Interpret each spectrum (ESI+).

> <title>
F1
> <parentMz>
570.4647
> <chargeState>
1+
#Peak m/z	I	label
89.0591	96	C4H9O2+
90.0650	8
125.0629	3
133.0856	100	C6H13O3+
135.0797	7	C9H11O+
177.1096	10
221.1368	19	C10H21O5+
239.1515	5
362.9881	15
371.2260	36	C16H35O9+
371.8287	10
372.2343	8
570.4709	12
END
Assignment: Likely formula C29H60O9 ([M+NH4]+, ion C29H64NO9+). RT = 9.4 min.
Structure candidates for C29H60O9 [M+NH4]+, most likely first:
- CCCCCCCCCCCC(C)OCCOCCOCCOCCOCCOCCOCCOCCO: 0.26
- CCCCCCCCCCCCCOCCOCCOCCOCCOCCOCCOCCOCCO: 0.14
- CCCCCCCCCCC(CC)OCCOCCOCCOCCOCCOCCOCCOCCO (in silico): 0.04
- CCCCCCC(CCCCCC)OCCOCCOCCOCCOCCOCCOCCOCCO (in silico): 0.03
- something else: 0.53

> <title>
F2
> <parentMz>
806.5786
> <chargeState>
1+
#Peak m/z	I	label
86.0956	8	C5H12N+
98.9857	12
184.0736	100	C5H15NO4P+
533.4534	6	C34H61O4+
557.1755	3
806.5705	28	C46H81NO8P+ (precursor)
END
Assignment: phosphatidylcholine; PC 38:6; C46H80NO8P; [M+H]+. RT = 9.3 min

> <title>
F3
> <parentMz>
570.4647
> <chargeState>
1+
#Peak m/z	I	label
89.0574	8
111.0434	21	C6H7O2+
123.0813	11	C8H11O+
125.0601	21	C7H9O2+
133.0853	45	C6H13O3+
139.0729	25
177.1102	26
184.1084	22
201.1131	9	C10H17O4+
327.2008	31	C14H31O8+
371.2285	100	C16H35O9+
372.2304	7
553.4280	34	C29H61O9+
570.4579	79	C29H64NO9+ (precursor)
END
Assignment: Likely formula C29H60O9 ([M+NH4]+, ion C29H64NO9+). RT = 13.3 min.
Structure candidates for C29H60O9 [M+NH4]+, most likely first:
- CCCCCCCCCCCC(C)OCCOCCOCCOCCOCCOCCOCCOCCO: 0.23
- CCCCCCCCCCCCCOCCOCCOCCOCCOCCOCCOCCOCCO: 0.06
- CCCCCCC(CCCCCC)OCCOCCOCCOCCOCCOCCOCCOCCO (in silico): 0.03
- something else: 0.68

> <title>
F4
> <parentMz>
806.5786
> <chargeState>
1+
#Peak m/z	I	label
97.0632	12
184.0729	100	C5H15NO4P+
195.0654	8	C10H11O4+
273.3005	23
304.1979	3
322.3490	4
389.2308	12
744.1004	4
806.5676	63	C46H81NO8P+ (precursor)
END
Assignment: Fragments are those of a phosphatidylcholine. Mass fits PC 38:6, C46H80NO8P, as [M+H]+. RT = 11.0 min

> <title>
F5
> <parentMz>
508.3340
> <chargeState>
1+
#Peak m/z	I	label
73.0629	8
135.0439	6	C8H7O2+
135.0796	4
175.1123	3
191.1104	2
209.1176	41	C12H17O3+
231.1329	5
251.1646	100	C15H23O3+
252.1687	2
341.1751	2
403.2752	11
417.2199	7
490.3507	5
491.3083	2
END
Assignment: Likely formula C28H42O7 ([M+NH4]+, ion C28H46NO7+). Class: Benzene and substituted derivatives. RT = 13.1 min.
Structure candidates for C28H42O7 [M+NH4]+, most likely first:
- COCC(C)OCC(O)COc1ccc(C(C)(C)c2ccc(OCC(O)COC(C)C)cc2)cc1 (in silico): 0.16
- something else: 0.84

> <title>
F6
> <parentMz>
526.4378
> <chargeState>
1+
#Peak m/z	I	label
89.0603	9
133.0864	100
283.1777	11
327.2015	64	C14H31O8+
328.2052	5
450.2954	5
466.3051	11
526.4312	26	C27H60NO8+ (precursor)
END
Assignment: Likely formula C27H56O8 ([M+NH4]+, ion C27H60NO8+). RT = 9.1 min.
Structure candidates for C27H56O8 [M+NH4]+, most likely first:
- CCCCCCCCCCCCCOCCOCCOCCOCCOCCOCCOCCO: 0.19
- CCCCCCCCCCCC(C)OCCOCCOCCOCCOCCOCCOCCO (in silico): 0.10
- something else: 0.71

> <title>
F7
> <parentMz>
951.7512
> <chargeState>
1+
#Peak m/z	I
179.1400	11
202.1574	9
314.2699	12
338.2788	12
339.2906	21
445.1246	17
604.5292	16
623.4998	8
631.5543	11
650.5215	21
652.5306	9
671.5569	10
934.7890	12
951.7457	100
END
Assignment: Unassigned. RT = 7.8 min

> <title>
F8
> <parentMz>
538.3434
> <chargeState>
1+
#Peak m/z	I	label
71.0856	7	C5H11+
73.0644	78	C4H9O+
103.0389	10	C4H7O3+
135.0795	11	C9H11O+
147.0995	10
209.1173	40	C12H17O3+
213.1241	9
281.1765	100	C19H23NO+•
298.3447	5
341.1712	10
341.3528	5
END
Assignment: Ion formula C29H48NO8+; adduct and structure open. Class: Benzene and substituted derivatives. RT = 13.1 min

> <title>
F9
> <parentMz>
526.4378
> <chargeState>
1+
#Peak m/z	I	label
85.1000	26	C6H13+
89.0590	100
133.0870	24
133.1393	11
177.1106	45
227.1283	8	C12H19O4+
283.1726	12
323.1898	4
327.2017	20	C14H31O8+
END
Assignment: Likely formula C27H56O8 ([M+NH4]+, ion C27H60NO8+). Class: Organooxygen compounds. RT = 11.0 min.
Structure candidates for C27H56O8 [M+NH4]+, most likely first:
- CCCCCCCCCCCCCOCCOCCOCCOCCOCCOCCOCCO: 0.19
- CCCCCCCCCCCC(C)OCCOCCOCCOCCOCCOCCOCCO (in silico): 0.10
- something else: 0.71

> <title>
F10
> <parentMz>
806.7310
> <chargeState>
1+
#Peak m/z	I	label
104.1070	38	C5H14NO+
124.0861	30
184.0723	100	C9H12O4+•
223.2013	29
255.2123	24
509.4547	32	C32H61O4+
535.4731	33	C34H63O4+
536.4741	24
547.4729	75	C35H63O4+
549.4897	63	C35H65O4+
561.4903	50	C36H65O4+
572.0050	32
575.4991	23	C37H67O4+
806.7191	64	C50H96NO6+ (precursor)
END
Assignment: Formula only (level 4): ion C50H96NO6+; adduct uncertain. RT = 7.8 min

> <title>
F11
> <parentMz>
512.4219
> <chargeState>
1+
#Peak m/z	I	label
89.0607	39
133.0848	19	C6H13O3+
177.1135	29	C11H15NO+•
239.1492	9	C10H23O6+
275.0679	6
327.1995	100	C14H31O8+
339.2904	8
381.2779	4
END
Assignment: Ion formula C26H58NO8+; adduct and structure open. Class: Organooxygen compounds. RT = 10.9 min

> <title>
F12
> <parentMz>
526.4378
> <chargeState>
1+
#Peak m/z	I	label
73.0630	18
89.0604	21
133.0866	21
177.1143	7
195.1234	9	C8H19O5+
327.2001	100	C14H31O8+
510.6664	4
526.4315	35	C27H60NO8+ (precursor)
END
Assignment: Likely formula C27H56O8 ([M+NH4]+, ion C27H60NO8+). Class: Organooxygen compounds. RT = 12.1 min.
Structure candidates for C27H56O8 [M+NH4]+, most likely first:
- CCCCCCCCCCCC(C)OCCOCCOCCOCCOCCOCCOCCO (in silico): 0.07
- CCCCCCCCCCCCCOCCOCCOCCOCCOCCOCCOCCO: 0.07
- something else: 0.86

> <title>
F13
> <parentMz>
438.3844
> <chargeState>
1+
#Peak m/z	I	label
88.0452	7
89.0599	100
133.0818	15
151.0982	32	C9H13NO+•
239.1504	7
378.1256	14
397.2306	2
END
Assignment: Ion formula C23H52NO6+; adduct and structure open. Class: Organooxygen compounds. RT = 9.9 min

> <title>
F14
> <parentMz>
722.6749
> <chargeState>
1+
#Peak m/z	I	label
339.2425	11
339.2915	15	C24H37N+•
367.3210	85	C23H43O3+
395.3530	55	C25H47O3+
397.2686	9
398.2861	9
423.3822	11	C27H51O3+
425.4016	7
449.3989	14	C29H53O3+
472.2353	8
687.6278	100	C45H83O4+
688.6340	20
705.6439	12
722.6664	10	C45H88NO5+ (precursor)
END
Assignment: DG 20:1_22:1, C45H84O5, [M+NH4]+; diacylglycerol by its class-specific fragments. RT = 7.5 min

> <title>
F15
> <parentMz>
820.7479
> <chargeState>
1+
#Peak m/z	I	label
235.2070	6
245.2271	10	C18H29+
256.2596	5
285.2417	7	C17H33O3+
313.2724	4	C19H37O3+
521.4568	12	C33H61O4+
523.4735	22	C33H63O4+
547.4722	24	C35H63O4+
548.4727	4
549.4872	38	C35H65O4+
550.4847	3	C34H64NO4+
551.5006	20	C35H67O4+
575.5001	21	C37H67O4+
820.7382	100	C51H98NO6+ (precursor)
END
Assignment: [M+NH4]+ of TG 48:2, C51H94O6 (rule-based lipid annotation). RT = 7.9 min

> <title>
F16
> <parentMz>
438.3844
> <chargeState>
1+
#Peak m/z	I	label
89.0594	12
95.0859	10	C7H11+
133.0860	12
151.0964	12	C6H15O4+
223.1559	7
239.1490	100	C10H23O6+
335.2762	15
337.1430	6
342.2984	6	C20H40NO3+
END
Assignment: Likely formula C23H48O6 ([M+NH4]+, ion C23H52NO6+). Class: Organooxygen compounds. RT = 11.4 min.
Structure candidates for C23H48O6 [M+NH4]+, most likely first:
- CCCCCCCCCCCC(C)OCCOCCOCCOCCOCCO (in silico): 0.14
- 2-[2-[2-[2-(2-tridecoxyethoxy)ethoxy]ethoxy]ethoxy]ethanol, CCCCCCCCCCCCCOCCOCCOCCOCCOCCO: 0.10
- something else: 0.76

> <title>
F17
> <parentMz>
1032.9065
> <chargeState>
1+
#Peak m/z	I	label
71.0852	9	C5H11+
121.0540	9
211.1483	8	C16H19+
215.1761	6
311.2347	15	C22H31O+
339.2906	12	C21H39O3+
649.5192	8	C43H69O4+
677.5437	13
687.6276	15	C45H83O4+
705.5732	12
782.5515	3
1021.5166	5
1032.8920	100	C67H118NO6+ (precursor)
END
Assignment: Likely formula C67H114O6 ([M+NH4]+, ion C67H118NO6+). RT = 8.2 min

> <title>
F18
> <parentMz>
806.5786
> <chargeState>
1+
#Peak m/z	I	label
184.0730	49	C5H15NO4P+
286.2292	4
433.8505	8
772.4486	2
789.4786	5
806.5701	100	C46H81NO8P+ (precursor)
END
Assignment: Lipid: PC 38:6 (C46H80NO8P, [M+H]+). RT = 9.7 min

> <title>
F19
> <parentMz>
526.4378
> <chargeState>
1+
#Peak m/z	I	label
73.0655	7	C4H9O+
85.1038	8
87.0460	26
89.0588	100
117.0908	19	C6H13O2+
133.0517	9
133.0870	22
177.1114	8
239.1485	6	C10H23O6+
328.2062	5
421.3469	11
456.1040	3
END
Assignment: Likely formula C27H56O8 ([M+NH4]+, ion C27H60NO8+). RT = 9.7 min.
Structure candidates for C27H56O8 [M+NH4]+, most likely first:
- CCCCCCCCCCCCCOCCOCCOCCOCCOCCOCCOCCO: 0.30
- CC(C)CCCCCCCCCCOCCOCCOCCOCCOCCOCCOCCO: 0.16
- something else: 0.54

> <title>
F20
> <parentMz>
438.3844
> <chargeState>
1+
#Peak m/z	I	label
60.0800	10
133.0850	47
151.0943	15
178.9435	12
209.1185	6
239.1482	100	C10H23O6+
240.1513	39
335.2776	4	C18H39O5+
421.3541	21	C23H49O6+
END
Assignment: Likely formula C23H48O6 ([M+NH4]+, ion C23H52NO6+). Class: Organooxygen compounds. RT = 10.8 min.
Structure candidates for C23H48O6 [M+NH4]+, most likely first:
- 2-[2-[2-[2-(2-tridecoxyethoxy)ethoxy]ethoxy]ethoxy]ethanol, CCCCCCCCCCCCCOCCOCCOCCOCCOCCO: 0.16
- CCCCCCCCCCCC(C)OCCOCCOCCOCCOCCO (in silico): 0.12
- something else: 0.72

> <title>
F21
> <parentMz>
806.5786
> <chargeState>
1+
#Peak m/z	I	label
135.0798	20	C9H11O+
184.0730	100	C5H15NO4P+
566.1943	2
665.5452	8
733.6450	12
806.5751	28	C46H81NO8P+ (precursor)
END
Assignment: phosphatidylcholine; PC 38:6; C46H80NO8P; [M+H]+. RT = 10.6 min

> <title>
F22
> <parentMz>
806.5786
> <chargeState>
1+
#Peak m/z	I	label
86.0938	4
126.0644	4
184.0729	45	C5H15NO4P+
286.3047	9
401.2290	9	C17H38O8P+
415.2329	5
557.2825	4
650.5266	4	C39H73NO4P+
705.5779	6	C43H80NO4P+•
806.5695	100	C46H81NO8P+ (precursor)
END
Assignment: phosphatidylcholine; PC 38:6; C46H80NO8P; [M+H]+. RT = 8.8 min

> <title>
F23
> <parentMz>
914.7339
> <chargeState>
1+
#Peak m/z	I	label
81.0704	26	C6H9+
95.0843	17
117.0690	16	C9H9+
199.1480	16	C15H19+
223.0614	17	C14H9NO2+•
285.2380	23
569.4561	100	C37H61O4+
577.5169	38	C37H69O4+
595.4703	96	C39H63O4+
601.5209	27
615.4974	53	C39H67O5+
617.5129	34	C39H69O5+
641.5118	18	C41H69O5+
897.6889	15
END
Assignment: Ion formula C59H96NO6+; adduct and structure open. RT = 7.5 min

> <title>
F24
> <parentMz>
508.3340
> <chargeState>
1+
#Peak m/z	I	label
73.0650	64	C4H9O+
119.0473	9
135.0431	12	C8H7O2+
135.0801	24	C9H11O+
136.0826	21
173.0986	6
191.1040	19
209.1177	100	C12H17O3+
222.2769	5
251.1638	94	C15H23O3+
281.1729	58	C16H25O4+
392.3064	7
END
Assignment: Likely formula C28H42O7 ([M+NH4]+, ion C28H46NO7+). RT = 13.1 min.
Structure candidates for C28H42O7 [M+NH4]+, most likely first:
- COCC(C)OCC(O)COc1ccc(C(C)(C)c2ccc(OCC(O)COC(C)C)cc2)cc1 (in silico): 0.16
- something else: 0.84

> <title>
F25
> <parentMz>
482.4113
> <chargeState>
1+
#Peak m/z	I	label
61.0381	17
89.0603	100
133.0835	5
195.1208	28
283.1732	17	C12H27O7+
360.0717	6
END
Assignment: Likely formula C25H52O7 ([M+NH4]+, ion C25H56NO7+). RT = 13.2 min.
Structure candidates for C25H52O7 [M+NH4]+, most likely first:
- CCCCCCCCCCCCCOCCOCCOCCOCCOCCOCCO: 0.30
- CCCCCCCCCCCC(C)OCCOCCOCCOCCOCCOCCO (in silico): 0.04
- CC(C)CCCCCCCCCCOCCOCCOCCOCCOCCOCCO: 0.03
- something else: 0.63

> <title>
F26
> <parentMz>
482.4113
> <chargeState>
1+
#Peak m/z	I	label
89.0584	13
133.0852	12
139.1098	2
151.1094	10
155.0728	14
177.1116	7
283.1745	100	C12H27O7+
284.1813	11
369.1200	8
378.3292	5
465.3766	11	C25H53O7+
466.3810	19
END
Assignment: Likely formula C25H52O7 ([M+NH4]+, ion C25H56NO7+). RT = 8.7 min.
Structure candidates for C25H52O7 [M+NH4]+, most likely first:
- CCCCCCCCCCCCCOCCOCCOCCOCCOCCOCCO: 0.30
- CCCCCCCCCCCC(C)OCCOCCOCCOCCOCCOCCO (in silico): 0.06
- CCCCCCC(CCCCC)COCCOCCOCCOCCOCCOCCO: 0.03
- something else: 0.61

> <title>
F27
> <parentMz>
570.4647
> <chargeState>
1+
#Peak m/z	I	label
73.0644	37	C4H9O+
81.0339	21	C5H5O+
89.0597	89	C4H9O2+
133.0867	100	C6H13O3+
177.1118	7	C8H17O4+
210.0885	14	C11H14O4+•
221.1387	10	C10H21O5+
267.1763	5
321.1260	6
327.1996	6	C14H31O8+
371.2260	21	C16H35O9+
402.2881	3
END
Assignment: Likely formula C29H60O9 ([M+NH4]+, ion C29H64NO9+). RT = 10.1 min.
Structure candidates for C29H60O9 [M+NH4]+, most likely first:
- CCCCCCCCCCCC(C)OCCOCCOCCOCCOCCOCCOCCOCCO: 0.26
- CCCCCCCCCCCCCOCCOCCOCCOCCOCCOCCOCCOCCO: 0.14
- CCCCCCCCCCC(CC)OCCOCCOCCOCCOCCOCCOCCOCCO (in silico): 0.04
- CCCCCCC(CCCCCC)OCCOCCOCCOCCOCCOCCOCCOCCO (in silico): 0.03
- something else: 0.53

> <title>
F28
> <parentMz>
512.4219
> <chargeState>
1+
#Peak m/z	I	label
89.0601	22	C4H9O2+
133.0875	17
297.2172	5
327.2025	100	C14H31O8+
328.2080	14
407.3323	13
477.3658	18
495.3916	16	C26H55O8+
END
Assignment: Likely formula C26H54O8 ([M+NH4]+, ion C26H58NO8+). Class: Organooxygen compounds. RT = 11.2 min.
Structure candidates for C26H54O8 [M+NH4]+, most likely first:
- Dodecylheptaglycol, CCCCCCCCCCCCOCCOCCOCCOCCOCCOCCOCCO: 0.17
- CCCCCCCCCCC(C)OCCOCCOCCOCCOCCOCCOCCO (in silico): 0.07
- CCCCCCCC(CCCC)OCCOCCOCCOCCOCCOCCOCCO: 0.06
- something else: 0.70

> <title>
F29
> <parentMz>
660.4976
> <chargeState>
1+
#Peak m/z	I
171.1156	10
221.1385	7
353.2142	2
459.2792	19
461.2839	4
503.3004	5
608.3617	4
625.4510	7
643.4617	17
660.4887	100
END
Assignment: No confident match or formula. RT = 10.5 min

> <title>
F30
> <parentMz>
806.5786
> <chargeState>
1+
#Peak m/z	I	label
86.0963	12	C5H12N+
107.0491	3
121.0476	3
124.1211	9
178.1010	5
184.0741	100	C5H15NO4P+
416.8355	2
459.8702	3
593.2562	5
806.5720	35	C46H81NO8P+ (precursor)
END
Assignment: Lipid: PC 38:6 (C46H80NO8P, [M+H]+). RT = 10.0 min

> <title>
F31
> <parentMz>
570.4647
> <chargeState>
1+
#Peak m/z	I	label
89.0589	20	C4H9O2+
97.0280	5	C5H5O2+
111.1142	5
125.0594	7	C7H9O2+
133.0845	12
175.1086	15
177.1121	13	C8H17O4+
209.1205	6
251.1619	10
318.6690	14
371.2269	100	C16H35O9+
553.4278	10	C29H61O9+
570.4577	44	C29H64NO9+ (precursor)
END
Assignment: Likely formula C29H60O9 ([M+NH4]+, ion C29H64NO9+). RT = 10.4 min.
Structure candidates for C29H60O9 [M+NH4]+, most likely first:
- CCCCCCCCCCCC(C)OCCOCCOCCOCCOCCOCCOCCOCCO: 0.23
- CCCCCCCCCCCCCOCCOCCOCCOCCOCCOCCOCCOCCO: 0.06
- CCCCCCC(CCCCCC)OCCOCCOCCOCCOCCOCCOCCOCCO (in silico): 0.03
- something else: 0.68

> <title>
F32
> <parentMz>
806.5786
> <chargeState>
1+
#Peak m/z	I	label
184.0737	100	C5H15NO4P+
209.1154	16
212.0843	9
416.8389	2
432.8547	6
788.7671	3
789.4215	2
806.5669	41	C46H81NO8P+ (precursor)
END
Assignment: Lipid: PC 38:6 (C46H80NO8P, [M+H]+). RT = 10.2 min

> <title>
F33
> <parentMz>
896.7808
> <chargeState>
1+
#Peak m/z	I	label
199.1415	4
203.1399	4
267.2104	5	C20H27+
283.2032	3
311.2341	2
551.5016	19	C35H67O4+
577.5211	9
597.4780	4	C38H63NO4+•
603.5367	4
623.4987	10	C41H67O4+
624.4965	3	C40H66NO4+
879.7447	7	C57H99O6+
881.7673	5
896.7706	100	C57H102NO6+ (precursor)
END
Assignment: Ion formula C57H102NO6+; adduct and structure open. Class: Glycerolipids. RT = 7.9 min

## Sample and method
Mass spectrometer: 6560 Q-TOF LC/MS
Study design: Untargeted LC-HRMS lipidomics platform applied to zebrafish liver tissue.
Run type: pooled QC
Study: Lipidomics of zebrafish liver tissues
